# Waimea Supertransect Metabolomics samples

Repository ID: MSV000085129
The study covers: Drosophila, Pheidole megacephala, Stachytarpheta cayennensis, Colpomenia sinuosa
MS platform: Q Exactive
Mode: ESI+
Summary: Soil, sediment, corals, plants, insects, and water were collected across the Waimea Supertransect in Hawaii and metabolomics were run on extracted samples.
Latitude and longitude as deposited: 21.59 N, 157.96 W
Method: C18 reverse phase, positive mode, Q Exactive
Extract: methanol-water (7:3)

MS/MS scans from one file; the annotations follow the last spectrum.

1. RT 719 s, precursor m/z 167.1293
82.066 / 25, 83.061 / 29, 84.082 / 22, 85.077 / 24, 95.061 / 11, 97.077 / 26, 98.072 / 22, 99.092 / 12, 109.077 / 105 = C6H9N2+, 110.072 / 26, 110.084 / 36, 111.092 / 39, 112.088 / 33, 122.072 / 13, 123.092 / 27, 124.087 / 65 = C6H10N3+, 125.083 / 999 = C5H9N4+, 126.066 / 16, 126.103 / 57 = C6H12N3+, 138.103 / 22, 150.103 / 205 = C8H12N3+, 167.129 / 181 = C8H15N4+ (precursor)
2. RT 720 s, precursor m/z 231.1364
81.046 / 49 = C4H5N2+, 83.061 / 67 = C4H7N2+, 95.061 / 118 = C5H7N2+, 97.077 / 75 = C5H9N2+, 98.072 / 83 = C4H8N3+, 107.061 / 88 = C6H7N2+, 108.057 / 87 = C5H6N3+, 109.077 / 81 = C6H9N2+, 110.072 / 166 = C5H8N3+, 111.080 / 87, 112.088 / 110 = C5H10N3+, 121.077 / 55 = C7H9N2+, 122.072 / 187 = C6H8N3+, 124.087 / 74 = C6H10N3+, 134.072 / 82 = C7H8N3+, 136.088 / 88 = C7H10N3+, 137.083 / 104 = C6H9N4+, 147.067 / 62 = C7H7N4+, 148.087 / 217 = C8H10N3+, 149.072 / 65, 149.082 / 378 = C7H9N4+, 150.091 / 74 = C7H10N4+•, 151.098 / 157 = C7H11N4+, 161.083 / 62 = C8H9N4+, 163.098 / 184 = C8H11N4+, 164.095 / 47 = C7H10N5+, 172.088 / 62 = C10H10N3+, 173.082 / 141 = C9H9N4+, 175.099 / 51 = C9H11N4+, 188.094 / 95 = C9H10N5+, 189.114 / 276 = C10H13N4+, 190.109 / 343 = C9H12N5+, 191.117 / 214 = C9H13N5+•, 204.126 / 122, 214.110 / 180 = C11H12N5+, 231.137 / 999 = C11H15N6+ (precursor)
3. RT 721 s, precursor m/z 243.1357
81.045 / 56 = C4H5N2+, 83.061 / 36, 95.061 / 57 = C5H7N2+, 97.077 / 63 = C5H9N2+, 110.072 / 51 = C5H8N3+, 114.957 / 174, 119.061 / 39, 120.056 / 82 = C6H6N3+, 122.072 / 91 = C6H8N3+, 134.072 / 91 = C7H8N3+, 136.088 / 78 = C7H10N3+, 148.088 / 57 = C8H10N3+, 149.082 / 49 = C7H9N4+, 160.087 / 31, 160.950 / 39, 161.082 / 782 = C8H9N4+, 162.090 / 49, 162.103 / 32, 163.098 / 96 = C8H11N4+, 173.082 / 32, 175.098 / 116 = C9H11N4+, 178.960 / 133, 179.093 / 208, 185.083 / 52 = C10H9N4+, 187.098 / 38, 188.093 / 45 = C9H10N5+, 199.098 / 31, 200.094 / 38, 201.114 / 88 = C11H13N4+, 201.976 / 49, 202.109 / 999 = C10H12N5+, 203.118 / 62, 216.125 / 68 = C11H14N5+, 220.119 / 394, 226.109 / 53 = C12H12N5+, 243.136 / 516 = C12H15N6+ (precursor)

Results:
1 (167.1293): Ion C8H15N4+, likely [M+H]+ of C8H14N4; structure open.
2 (231.1364): Ion formula C11H15N6+; adduct and structure open. This ion alone may not settle the call.
3 (243.1357): Ion formula C12H15N6+; adduct and structure open. This ion alone may not settle the call.
